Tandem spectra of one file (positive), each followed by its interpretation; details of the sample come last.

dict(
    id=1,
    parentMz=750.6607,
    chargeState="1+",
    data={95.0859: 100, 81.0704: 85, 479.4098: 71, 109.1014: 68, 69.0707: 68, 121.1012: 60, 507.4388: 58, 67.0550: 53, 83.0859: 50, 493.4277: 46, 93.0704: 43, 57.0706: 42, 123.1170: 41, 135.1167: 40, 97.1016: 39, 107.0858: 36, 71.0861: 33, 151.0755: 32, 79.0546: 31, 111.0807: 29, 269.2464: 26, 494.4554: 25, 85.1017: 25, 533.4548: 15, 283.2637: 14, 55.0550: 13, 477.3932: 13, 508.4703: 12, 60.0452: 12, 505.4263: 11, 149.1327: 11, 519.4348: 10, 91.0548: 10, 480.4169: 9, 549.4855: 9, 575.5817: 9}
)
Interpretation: The ion is C46H88NO6+. Class: Glycerolipids. It comes off at 17.4 min.
Annotated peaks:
- 55.0550 C4H7+
- 57.0706 C4H9+
- 67.0550 C5H7+
- 69.0707 C5H9+
- 71.0861 C5H11+
- 79.0546 C6H7+
- 81.0704 C6H9+
- 83.0859 C6H11+
- 85.1017 C6H13+
- 91.0548 C7H7+
- 93.0704 C7H9+
- 95.0859 C7H11+
- 97.1016 C7H13+
- 107.0858 C8H11+
- 109.1014 C8H13+
- 111.0807 C7H11O+
- 121.1012 C9H13+
- 123.1170 C9H15+
- 135.1167 C10H15+
- 149.1327 C11H17+
- 151.0755 C9H11O2+
- 283.2637 C18H35O2+
- 479.4098 C30H55O4+
- 493.4277 C31H57O4+
- 505.4263 C32H57O4+

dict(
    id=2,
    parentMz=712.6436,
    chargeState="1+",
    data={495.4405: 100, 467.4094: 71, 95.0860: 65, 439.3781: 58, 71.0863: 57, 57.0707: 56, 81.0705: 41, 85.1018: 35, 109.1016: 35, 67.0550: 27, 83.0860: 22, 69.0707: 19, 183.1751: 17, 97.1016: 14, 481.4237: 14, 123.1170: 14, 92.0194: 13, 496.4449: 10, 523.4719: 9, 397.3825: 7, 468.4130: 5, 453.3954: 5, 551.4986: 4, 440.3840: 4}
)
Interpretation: triacylglycerol; TG 40:0; C43H82O6; [M+NH4]+. It comes off at 17.5 min.
Annotated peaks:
- 57.0707 C4H9+
- 67.0550 C5H7+
- 69.0707 C5H9+
- 71.0863 C5H11+
- 81.0705 C6H9+
- 83.0860 C6H11+
- 85.1018 C6H13+
- 95.0860 C7H11+
- 97.1016 C7H13+
- 109.1016 C8H13+
- 123.1170 C9H15+
- 183.1751 C12H23O+
- 439.3781 C27H51O4+
- 453.3954 C28H53O4+
- 467.4094 C29H55O4+

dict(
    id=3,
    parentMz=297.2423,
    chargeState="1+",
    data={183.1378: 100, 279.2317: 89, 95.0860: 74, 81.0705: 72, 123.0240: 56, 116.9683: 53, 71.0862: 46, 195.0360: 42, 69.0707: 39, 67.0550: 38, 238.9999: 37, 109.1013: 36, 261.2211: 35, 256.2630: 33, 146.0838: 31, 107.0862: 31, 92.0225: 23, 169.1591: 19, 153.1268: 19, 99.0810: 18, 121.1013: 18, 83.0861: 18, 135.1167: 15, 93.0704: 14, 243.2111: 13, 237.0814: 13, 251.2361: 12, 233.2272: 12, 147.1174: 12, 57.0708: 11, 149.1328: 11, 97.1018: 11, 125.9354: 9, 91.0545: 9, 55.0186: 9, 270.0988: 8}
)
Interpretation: The ion is C18H33O3+. It comes off at 17.5 min.
Annotated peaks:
- 55.0186 C3H3O+
- 57.0708 C4H9+
- 67.0550 C5H7+
- 69.0707 C5H9+
- 71.0862 C5H11+
- 81.0705 C6H9+
- 83.0861 C6H11+
- 91.0545 C7H7+
- 93.0704 C7H9+
- 95.0860 C7H11+
- 97.1018 C7H13+
- 99.0810 C6H11O+
- 107.0862 C8H11+
- 109.1013 C8H13+
- 121.1013 C9H13+
- 135.1167 C10H15+
- 147.1174 C11H15+
- 149.1328 C11H17+
- 169.1591 C11H21O+
- 183.1378 C11H19O2+
- 233.2272 C17H29+
- 243.2111 C18H27+

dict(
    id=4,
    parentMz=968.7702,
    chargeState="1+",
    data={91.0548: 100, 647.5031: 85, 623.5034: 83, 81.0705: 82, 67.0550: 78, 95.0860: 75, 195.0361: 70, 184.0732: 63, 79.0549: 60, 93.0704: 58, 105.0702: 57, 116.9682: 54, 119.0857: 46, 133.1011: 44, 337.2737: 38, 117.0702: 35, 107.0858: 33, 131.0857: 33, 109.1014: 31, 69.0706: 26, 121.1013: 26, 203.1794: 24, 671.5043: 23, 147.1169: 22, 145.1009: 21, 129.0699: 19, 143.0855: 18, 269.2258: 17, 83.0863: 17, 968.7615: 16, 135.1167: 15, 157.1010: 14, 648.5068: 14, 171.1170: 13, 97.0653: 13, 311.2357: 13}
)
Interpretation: Precursor ion composition C63H102NO6+; no structure assigned. It comes off at 17.6 min.
Annotated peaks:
- 67.0550 C5H7+
- 69.0706 C5H9+
- 79.0549 C6H7+
- 81.0705 C6H9+
- 83.0863 C6H11+
- 91.0548 C7H7+
- 93.0704 C7H9+
- 95.0860 C7H11+
- 97.0653 C6H9O+
- 105.0702 C8H9+
- 107.0858 C8H11+
- 109.1014 C8H13+
- 117.0702 C9H9+
- 119.0857 C9H11+
- 121.1013 C9H13+
- 129.0699 C10H9+
- 131.0857 C10H11+
- 133.1011 C10H13+
- 135.1167 C10H15+
- 143.0855 C11H11+
- 145.1009 C11H13+
- 147.1169 C11H15+
- 157.1010 C12H13+
- 171.1170 C13H15+
- 184.0732 C9H12O4+•
- 203.1794 C15H23+
- 337.2737 C21H37O3+
- 623.5034 C41H67O4+
- 671.5043 C45H67O4+
- 968.7615 C63H102NO6+ precursor

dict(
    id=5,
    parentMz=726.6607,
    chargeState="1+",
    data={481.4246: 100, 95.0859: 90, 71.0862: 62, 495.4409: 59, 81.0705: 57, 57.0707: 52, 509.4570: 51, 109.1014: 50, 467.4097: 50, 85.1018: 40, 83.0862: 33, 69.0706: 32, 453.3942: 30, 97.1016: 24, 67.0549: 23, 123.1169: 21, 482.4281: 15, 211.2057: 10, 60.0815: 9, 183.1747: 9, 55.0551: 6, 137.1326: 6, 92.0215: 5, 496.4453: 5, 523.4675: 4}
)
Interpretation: triacylglycerol; TG 41:0; C44H84O6; [M+NH4]+. It comes off at 17.6 min.
Annotated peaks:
- 55.0551 C4H7+
- 57.0707 C4H9+
- 67.0549 C5H7+
- 69.0706 C5H9+
- 71.0862 C5H11+
- 81.0705 C6H9+
- 83.0862 C6H11+
- 85.1018 C6H13+
- 95.0859 C7H11+
- 97.1016 C7H13+
- 109.1014 C8H13+
- 123.1169 C9H15+
- 137.1326 C10H17+
- 183.1747 C12H23O+
- 211.2057 C14H27O+
- 453.3942 C28H53O4+
- 467.4097 C29H55O4+
- 495.4409 C31H59O4+
- 509.4570 C32H61O4+

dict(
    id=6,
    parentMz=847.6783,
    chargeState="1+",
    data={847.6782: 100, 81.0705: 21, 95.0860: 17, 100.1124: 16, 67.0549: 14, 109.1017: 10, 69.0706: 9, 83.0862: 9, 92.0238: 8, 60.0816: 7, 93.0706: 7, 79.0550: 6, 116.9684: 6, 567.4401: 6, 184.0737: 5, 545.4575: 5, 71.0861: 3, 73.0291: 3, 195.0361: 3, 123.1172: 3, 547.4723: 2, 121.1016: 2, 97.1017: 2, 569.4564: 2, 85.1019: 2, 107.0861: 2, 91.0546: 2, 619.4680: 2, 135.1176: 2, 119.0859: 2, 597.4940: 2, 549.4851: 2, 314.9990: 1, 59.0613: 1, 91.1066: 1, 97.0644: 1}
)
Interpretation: Tentative composition C53H92NaO6+. It comes off at 17.6 min.
Annotated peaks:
- 67.0549 C5H7+
- 69.0706 C5H9+
- 71.0861 C5H11+
- 73.0291 C3H5O2+
- 79.0550 C6H7+
- 81.0705 C6H9+
- 83.0862 C6H11+
- 85.1019 C6H13+
- 91.0546 C7H7+
- 93.0706 C7H9+
- 95.0860 C7H11+
- 97.0644 C6H9O+
- 97.1017 C7H13+
- 107.0861 C8H11+
- 109.1017 C8H13+
- 119.0859 C9H11+
- 121.1016 C9H13+
- 123.1172 C9H15+
- 135.1176 C10H15+
- 184.0737 C9H12O4+•
- 567.4401 C35H60NaO4+
- 847.6782 C53H92NaO6+ precursor

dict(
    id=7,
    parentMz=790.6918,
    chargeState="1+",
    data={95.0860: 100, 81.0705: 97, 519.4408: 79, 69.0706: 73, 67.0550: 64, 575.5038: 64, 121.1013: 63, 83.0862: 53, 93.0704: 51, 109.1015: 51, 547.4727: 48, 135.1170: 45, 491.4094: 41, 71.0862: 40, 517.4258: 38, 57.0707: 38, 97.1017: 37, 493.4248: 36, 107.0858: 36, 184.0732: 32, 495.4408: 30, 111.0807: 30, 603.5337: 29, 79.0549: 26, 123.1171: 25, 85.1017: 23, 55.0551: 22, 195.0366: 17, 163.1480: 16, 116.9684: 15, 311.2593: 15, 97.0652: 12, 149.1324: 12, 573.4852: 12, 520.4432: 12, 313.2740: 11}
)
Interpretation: Level 3: TG 46:3 | C49H88O6 | [M+NH4]+. It comes off at 17.7 min.
Annotated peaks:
- 55.0551 C4H7+
- 57.0707 C4H9+
- 67.0550 C5H7+
- 69.0706 C5H9+
- 71.0862 C5H11+
- 79.0549 C6H7+
- 81.0705 C6H9+
- 83.0862 C6H11+
- 85.1017 C6H13+
- 93.0704 C7H9+
- 95.0860 C7H11+
- 97.0652 C6H9O+
- 97.1017 C7H13+
- 107.0858 C8H11+
- 109.1015 C8H13+
- 111.0807 C7H11O+
- 121.1013 C9H13+
- 123.1171 C9H15+
- 135.1170 C10H15+
- 149.1324 C11H17+
- 163.1480 C12H19+
- 311.2593 C19H35O3+
- 313.2740 C19H37O3+
- 491.4094 C31H55O4+
- 495.4408 C31H59O4+
- 517.4258 C33H57O4+
- 519.4408 C33H59O4+
- 547.4727 C35H63O4+
- 575.5038 C37H67O4+

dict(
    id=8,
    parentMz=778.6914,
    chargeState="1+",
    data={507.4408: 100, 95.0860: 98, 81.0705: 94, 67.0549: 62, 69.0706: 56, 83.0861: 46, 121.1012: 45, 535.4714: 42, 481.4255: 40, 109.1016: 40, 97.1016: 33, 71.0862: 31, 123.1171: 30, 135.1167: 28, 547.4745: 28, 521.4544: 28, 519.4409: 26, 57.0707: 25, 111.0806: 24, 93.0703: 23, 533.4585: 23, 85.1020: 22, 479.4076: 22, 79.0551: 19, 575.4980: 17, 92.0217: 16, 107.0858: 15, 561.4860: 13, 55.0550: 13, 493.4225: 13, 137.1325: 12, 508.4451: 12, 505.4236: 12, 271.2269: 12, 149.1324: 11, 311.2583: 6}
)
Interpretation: [M+NH4]+ of TG 45:2, C48H88O6 (rule-based lipid annotation). Only the total of carbons and double bonds is known. It comes off at 17.7 min.
Annotated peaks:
- 55.0550 C4H7+
- 57.0707 C4H9+
- 67.0549 C5H7+
- 69.0706 C5H9+
- 71.0862 C5H11+
- 79.0551 C6H7+
- 81.0705 C6H9+
- 83.0861 C6H11+
- 85.1020 C6H13+
- 93.0703 C7H9+
- 95.0860 C7H11+
- 97.1016 C7H13+
- 107.0858 C8H11+
- 109.1016 C8H13+
- 111.0806 C7H11O+
- 121.1012 C9H13+
- 123.1171 C9H15+
- 135.1167 C10H15+
- 137.1325 C10H17+
- 149.1324 C11H17+
- 271.2269 C16H31O3+
- 311.2583 C19H35O3+
- 481.4255 C30H57O4+
- 507.4408 C32H59O4+
- 519.4409 C33H59O4+
- 533.4585 C34H61O4+
- 547.4745 C35H63O4+

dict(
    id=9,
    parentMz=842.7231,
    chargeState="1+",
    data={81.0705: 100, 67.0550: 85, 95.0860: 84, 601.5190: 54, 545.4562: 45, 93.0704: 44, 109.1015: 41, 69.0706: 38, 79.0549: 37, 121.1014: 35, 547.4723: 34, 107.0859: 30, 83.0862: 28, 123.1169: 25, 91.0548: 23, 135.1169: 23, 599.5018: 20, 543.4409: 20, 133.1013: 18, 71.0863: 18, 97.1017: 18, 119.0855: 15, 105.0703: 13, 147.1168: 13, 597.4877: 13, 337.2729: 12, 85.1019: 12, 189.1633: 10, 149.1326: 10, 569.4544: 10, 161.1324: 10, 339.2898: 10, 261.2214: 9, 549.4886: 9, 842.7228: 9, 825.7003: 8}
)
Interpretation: Lipid: TG 50:5 (C53H92O6, [M+NH4]+). It comes off at 17.7 min.
Annotated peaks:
- 67.0550 C5H7+
- 69.0706 C5H9+
- 71.0863 C5H11+
- 79.0549 C6H7+
- 81.0705 C6H9+
- 83.0862 C6H11+
- 85.1019 C6H13+
- 91.0548 C7H7+
- 93.0704 C7H9+
- 95.0860 C7H11+
- 97.1017 C7H13+
- 105.0703 C8H9+
- 107.0859 C8H11+
- 109.1015 C8H13+
- 119.0855 C9H11+
- 121.1014 C9H13+
- 123.1169 C9H15+
- 133.1013 C10H13+
- 135.1169 C10H15+
- 147.1168 C11H15+
- 149.1326 C11H17+
- 161.1324 C12H17+
- 261.2214 C18H29O+
- 339.2898 C21H39O3+
- 543.4409 C35H59O4+
- 547.4723 C35H63O4+
- 549.4886 C35H65O4+
- 597.4877 C39H65O4+
- 601.5190 C39H69O4+
- 825.7003 C53H93O6+
- 842.7228 C53H96NO6+ precursor

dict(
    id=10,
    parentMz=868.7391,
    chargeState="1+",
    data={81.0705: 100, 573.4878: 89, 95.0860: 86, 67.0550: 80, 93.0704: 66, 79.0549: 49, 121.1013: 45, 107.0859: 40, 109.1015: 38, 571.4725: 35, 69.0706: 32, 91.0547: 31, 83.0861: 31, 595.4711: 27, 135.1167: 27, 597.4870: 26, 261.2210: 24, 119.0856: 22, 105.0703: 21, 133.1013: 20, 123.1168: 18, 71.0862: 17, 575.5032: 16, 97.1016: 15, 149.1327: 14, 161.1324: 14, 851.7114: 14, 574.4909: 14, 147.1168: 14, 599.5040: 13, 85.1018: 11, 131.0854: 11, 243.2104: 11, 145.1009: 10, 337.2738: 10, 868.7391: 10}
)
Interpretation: triacylglycerol; TG 52:6; C55H94O6; [M+NH4]+. It comes off at 17.8 min.
Annotated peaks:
- 67.0550 C5H7+
- 69.0706 C5H9+
- 71.0862 C5H11+
- 79.0549 C6H7+
- 81.0705 C6H9+
- 83.0861 C6H11+
- 85.1018 C6H13+
- 91.0547 C7H7+
- 93.0704 C7H9+
- 95.0860 C7H11+
- 97.1016 C7H13+
- 105.0703 C8H9+
- 107.0859 C8H11+
- 109.1015 C8H13+
- 119.0856 C9H11+
- 121.1013 C9H13+
- 123.1168 C9H15+
- 131.0854 C10H11+
- 133.1013 C10H13+
- 135.1167 C10H15+
- 145.1009 C11H13+
- 147.1168 C11H15+
- 149.1327 C11H17+
- 161.1324 C12H17+
- 337.2738 C21H37O3+
- 571.4725 C37H63O4+
- 573.4878 C37H65O4+
- 599.5040 C39H67O4+
- 868.7391 C55H98NO6+ precursor

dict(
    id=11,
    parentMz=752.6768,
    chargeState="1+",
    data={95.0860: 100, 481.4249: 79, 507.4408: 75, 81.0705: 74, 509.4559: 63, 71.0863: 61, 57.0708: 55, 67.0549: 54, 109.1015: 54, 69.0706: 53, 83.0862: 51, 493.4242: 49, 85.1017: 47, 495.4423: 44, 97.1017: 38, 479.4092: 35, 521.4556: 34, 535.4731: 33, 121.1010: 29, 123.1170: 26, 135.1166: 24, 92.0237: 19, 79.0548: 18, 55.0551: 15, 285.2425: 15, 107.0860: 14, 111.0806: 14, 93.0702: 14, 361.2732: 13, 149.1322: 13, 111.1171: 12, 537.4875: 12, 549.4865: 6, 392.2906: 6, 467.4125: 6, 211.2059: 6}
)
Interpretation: triacylglycerol; TG 43:1; C46H86O6; [M+NH4]+. It comes off at 17.8 min.
Annotated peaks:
- 55.0551 C4H7+
- 57.0708 C4H9+
- 67.0549 C5H7+
- 69.0706 C5H9+
- 71.0863 C5H11+
- 79.0548 C6H7+
- 81.0705 C6H9+
- 83.0862 C6H11+
- 85.1017 C6H13+
- 93.0702 C7H9+
- 95.0860 C7H11+
- 97.1017 C7H13+
- 107.0860 C8H11+
- 109.1015 C8H13+
- 111.0806 C7H11O+
- 111.1171 C8H15+
- 121.1010 C9H13+
- 123.1170 C9H15+
- 135.1166 C10H15+
- 149.1322 C11H17+
- 211.2059 C14H27O+
- 285.2425 C17H33O3+
- 467.4125 C29H55O4+
- 495.4423 C31H59O4+
- 507.4408 C32H59O4+
- 535.4731 C34H63O4+

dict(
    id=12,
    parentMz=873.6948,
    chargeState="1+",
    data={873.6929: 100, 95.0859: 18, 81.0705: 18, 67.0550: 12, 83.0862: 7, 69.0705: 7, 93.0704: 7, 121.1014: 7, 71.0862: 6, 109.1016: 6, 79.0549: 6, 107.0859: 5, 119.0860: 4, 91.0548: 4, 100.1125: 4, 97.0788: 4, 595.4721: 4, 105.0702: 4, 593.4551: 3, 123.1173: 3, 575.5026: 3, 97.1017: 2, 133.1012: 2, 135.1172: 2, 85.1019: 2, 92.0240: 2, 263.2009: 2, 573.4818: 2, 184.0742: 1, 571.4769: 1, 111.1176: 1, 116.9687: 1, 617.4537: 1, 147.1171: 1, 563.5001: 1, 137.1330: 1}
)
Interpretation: Tentative composition C55H94NaO6+. It comes off at 17.8 min.
Annotated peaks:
- 67.0550 C5H7+
- 69.0705 C5H9+
- 71.0862 C5H11+
- 79.0549 C6H7+
- 81.0705 C6H9+
- 83.0862 C6H11+
- 85.1019 C6H13+
- 91.0548 C7H7+
- 93.0704 C7H9+
- 95.0859 C7H11+
- 97.1017 C7H13+
- 105.0702 C8H9+
- 107.0859 C8H11+
- 109.1016 C8H13+
- 111.1176 C8H15+
- 119.0860 C9H11+
- 121.1014 C9H13+
- 123.1173 C9H15+
- 133.1012 C10H13+
- 135.1172 C10H15+
- 137.1330 C10H17+
- 147.1171 C11H15+
- 263.2009 C17H27O2+
- 575.5026 C35H68NaO4+
- 593.4551 C37H62NaO4+
- 873.6929 C55H94NaO6+ precursor

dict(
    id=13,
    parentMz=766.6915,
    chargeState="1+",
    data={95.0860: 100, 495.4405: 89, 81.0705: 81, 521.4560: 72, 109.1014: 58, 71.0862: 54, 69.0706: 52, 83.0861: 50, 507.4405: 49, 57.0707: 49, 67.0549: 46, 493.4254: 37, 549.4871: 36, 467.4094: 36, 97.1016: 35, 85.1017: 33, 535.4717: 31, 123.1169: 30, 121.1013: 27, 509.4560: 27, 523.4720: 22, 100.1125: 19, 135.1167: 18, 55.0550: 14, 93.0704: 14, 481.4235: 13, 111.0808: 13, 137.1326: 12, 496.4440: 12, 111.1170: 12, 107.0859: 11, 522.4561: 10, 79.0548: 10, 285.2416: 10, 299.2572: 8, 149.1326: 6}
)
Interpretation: The ion is C47H92NO6+. Class: Glycerolipids. It comes off at 17.8 min.
Annotated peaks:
- 55.0550 C4H7+
- 57.0707 C4H9+
- 67.0549 C5H7+
- 69.0706 C5H9+
- 71.0862 C5H11+
- 79.0548 C6H7+
- 81.0705 C6H9+
- 83.0861 C6H11+
- 85.1017 C6H13+
- 93.0704 C7H9+
- 95.0860 C7H11+
- 97.1016 C7H13+
- 107.0859 C8H11+
- 109.1014 C8H13+
- 111.0808 C7H11O+
- 111.1170 C8H15+
- 121.1013 C9H13+
- 123.1169 C9H15+
- 135.1167 C10H15+
- 137.1326 C10H17+
- 149.1326 C11H17+
- 493.4254 C31H57O4+
- 523.4720 C33H63O4+

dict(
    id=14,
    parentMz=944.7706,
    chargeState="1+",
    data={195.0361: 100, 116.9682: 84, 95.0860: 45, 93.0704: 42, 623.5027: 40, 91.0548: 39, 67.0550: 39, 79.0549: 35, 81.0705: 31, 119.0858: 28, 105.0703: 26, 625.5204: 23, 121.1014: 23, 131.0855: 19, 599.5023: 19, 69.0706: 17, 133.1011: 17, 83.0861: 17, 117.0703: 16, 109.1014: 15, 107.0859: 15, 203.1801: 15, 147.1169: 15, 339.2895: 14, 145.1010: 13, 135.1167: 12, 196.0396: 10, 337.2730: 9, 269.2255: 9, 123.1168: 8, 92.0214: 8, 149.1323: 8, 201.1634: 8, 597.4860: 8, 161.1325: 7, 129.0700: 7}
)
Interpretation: Lipid: TG 58:10 (C61H98O6, [M+NH4]+). Sum composition; the individual chains are not resolved. It comes off at 17.8 min.
Annotated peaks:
- 67.0550 C5H7+
- 69.0706 C5H9+
- 79.0549 C6H7+
- 81.0705 C6H9+
- 83.0861 C6H11+
- 91.0548 C7H7+
- 93.0704 C7H9+
- 95.0860 C7H11+
- 105.0703 C8H9+
- 107.0859 C8H11+
- 109.1014 C8H13+
- 117.0703 C9H9+
- 119.0858 C9H11+
- 121.1014 C9H13+
- 123.1168 C9H15+
- 129.0700 C10H9+
- 131.0855 C10H11+
- 133.1011 C10H13+
- 135.1167 C10H15+
- 145.1010 C11H13+
- 147.1169 C11H15+
- 149.1323 C11H17+
- 161.1325 C12H17+
- 201.1634 C15H21+
- 203.1801 C15H23+
- 339.2895 C21H39O3+
- 625.5204 C41H69O4+

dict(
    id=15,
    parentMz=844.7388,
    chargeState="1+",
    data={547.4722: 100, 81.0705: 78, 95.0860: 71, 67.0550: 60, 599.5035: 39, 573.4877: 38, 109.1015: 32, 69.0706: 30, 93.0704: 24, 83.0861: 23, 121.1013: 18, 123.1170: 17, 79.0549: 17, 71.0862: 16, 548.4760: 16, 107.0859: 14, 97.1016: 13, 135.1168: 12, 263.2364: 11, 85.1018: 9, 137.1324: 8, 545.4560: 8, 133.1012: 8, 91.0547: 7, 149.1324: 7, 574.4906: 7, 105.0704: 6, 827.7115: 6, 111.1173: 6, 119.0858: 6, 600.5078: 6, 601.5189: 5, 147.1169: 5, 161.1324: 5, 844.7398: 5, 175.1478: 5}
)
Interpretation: [M+NH4]+ of TG 50:4, C53H94O6 (rule-based lipid annotation). It comes off at 17.9 min.
Annotated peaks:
- 67.0550 C5H7+
- 69.0706 C5H9+
- 71.0862 C5H11+
- 79.0549 C6H7+
- 81.0705 C6H9+
- 83.0861 C6H11+
- 85.1018 C6H13+
- 91.0547 C7H7+
- 93.0704 C7H9+
- 95.0860 C7H11+
- 97.1016 C7H13+
- 105.0704 C8H9+
- 107.0859 C8H11+
- 109.1015 C8H13+
- 111.1173 C8H15+
- 119.0858 C9H11+
- 121.1013 C9H13+
- 123.1170 C9H15+
- 133.1012 C10H13+
- 135.1168 C10H15+
- 137.1324 C10H17+
- 147.1169 C11H15+
- 149.1324 C11H17+
- 161.1324 C12H17+
- 175.1478 C13H19+
- 547.4722 C35H63O4+
- 573.4877 C37H65O4+
- 599.5035 C39H67O4+
- 601.5189 C39H69O4+
- 844.7398 C53H98NO6+ precursor

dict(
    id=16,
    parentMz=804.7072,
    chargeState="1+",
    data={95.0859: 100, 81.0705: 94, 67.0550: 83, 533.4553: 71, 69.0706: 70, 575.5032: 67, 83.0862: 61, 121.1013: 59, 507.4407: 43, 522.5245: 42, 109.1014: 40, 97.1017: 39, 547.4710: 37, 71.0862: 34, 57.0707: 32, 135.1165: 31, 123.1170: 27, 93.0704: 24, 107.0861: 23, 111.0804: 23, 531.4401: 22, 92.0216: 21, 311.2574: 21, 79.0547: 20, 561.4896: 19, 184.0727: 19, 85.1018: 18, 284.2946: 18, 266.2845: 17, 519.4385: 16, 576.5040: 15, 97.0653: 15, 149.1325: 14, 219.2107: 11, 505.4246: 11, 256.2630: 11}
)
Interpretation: The ion is C50H94NO6+. Class: Glycerolipids. It comes off at 17.9 min.
Annotated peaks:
- 57.0707 C4H9+
- 67.0550 C5H7+
- 69.0706 C5H9+
- 71.0862 C5H11+
- 79.0547 C6H7+
- 81.0705 C6H9+
- 83.0862 C6H11+
- 85.1018 C6H13+
- 93.0704 C7H9+
- 95.0859 C7H11+
- 97.0653 C6H9O+
- 97.1017 C7H13+
- 107.0861 C8H11+
- 109.1014 C8H13+
- 111.0804 C7H11O+
- 121.1013 C9H13+
- 123.1170 C9H15+
- 135.1165 C10H15+
- 149.1325 C11H17+
- 184.0727 C9H12O4+•
- 219.2107 C16H27+
- 266.2845 C18H36N+
- 507.4407 C32H59O4+
- 522.5245 C34H68NO2+
- 561.4896 C36H65O4+

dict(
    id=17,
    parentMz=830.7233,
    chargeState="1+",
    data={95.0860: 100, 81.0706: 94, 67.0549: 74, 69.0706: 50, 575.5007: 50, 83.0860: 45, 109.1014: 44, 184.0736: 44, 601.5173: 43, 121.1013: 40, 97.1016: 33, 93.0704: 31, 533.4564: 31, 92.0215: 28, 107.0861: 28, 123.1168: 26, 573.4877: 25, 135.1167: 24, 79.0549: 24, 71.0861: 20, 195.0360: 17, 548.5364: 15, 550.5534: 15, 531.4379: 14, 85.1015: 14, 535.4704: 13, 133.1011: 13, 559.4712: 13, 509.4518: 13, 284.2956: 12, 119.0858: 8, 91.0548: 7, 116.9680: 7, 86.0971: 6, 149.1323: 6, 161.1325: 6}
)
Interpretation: triacylglycerol; TG 49:4; C52H92O6; [M+NH4]+. It comes off at 17.9 min.
Annotated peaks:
- 67.0549 C5H7+
- 69.0706 C5H9+
- 71.0861 C5H11+
- 79.0549 C6H7+
- 81.0706 C6H9+
- 83.0860 C6H11+
- 85.1015 C6H13+
- 91.0548 C7H7+
- 93.0704 C7H9+
- 95.0860 C7H11+
- 97.1016 C7H13+
- 107.0861 C8H11+
- 109.1014 C8H13+
- 119.0858 C9H11+
- 121.1013 C9H13+
- 123.1168 C9H15+
- 133.1011 C10H13+
- 135.1167 C10H15+
- 149.1323 C11H17+
- 161.1325 C12H17+
- 284.2956 C18H38NO+
- 533.4564 C34H61O4+
- 573.4877 C37H65O4+

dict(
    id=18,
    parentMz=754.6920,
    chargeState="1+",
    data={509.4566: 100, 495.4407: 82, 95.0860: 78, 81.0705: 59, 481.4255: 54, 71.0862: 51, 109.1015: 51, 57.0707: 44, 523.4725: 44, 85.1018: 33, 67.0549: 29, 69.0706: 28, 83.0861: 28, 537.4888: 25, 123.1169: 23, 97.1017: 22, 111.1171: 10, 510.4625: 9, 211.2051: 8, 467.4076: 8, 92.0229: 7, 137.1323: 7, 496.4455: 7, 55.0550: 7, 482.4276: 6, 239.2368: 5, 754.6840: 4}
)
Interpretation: [M+NH4]+ of TG 43:0, C46H88O6 (rule-based lipid annotation). Sum composition; the individual chains are not resolved. It comes off at 17.9 min.
Annotated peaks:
- 55.0550 C4H7+
- 57.0707 C4H9+
- 67.0549 C5H7+
- 69.0706 C5H9+
- 71.0862 C5H11+
- 81.0705 C6H9+
- 83.0861 C6H11+
- 85.1018 C6H13+
- 95.0860 C7H11+
- 97.1017 C7H13+
- 109.1015 C8H13+
- 111.1171 C8H15+
- 123.1169 C9H15+
- 137.1323 C10H17+
- 239.2368 C16H31O+
- 481.4255 C30H57O4+
- 495.4407 C31H59O4+
- 509.4566 C32H61O4+
- 523.4725 C33H63O4+
- 537.4888 C34H65O4+

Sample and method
Acquired on: Q-Exactive MS
Study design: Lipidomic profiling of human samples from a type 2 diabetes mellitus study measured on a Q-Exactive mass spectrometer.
Run type: pooled QC
Project: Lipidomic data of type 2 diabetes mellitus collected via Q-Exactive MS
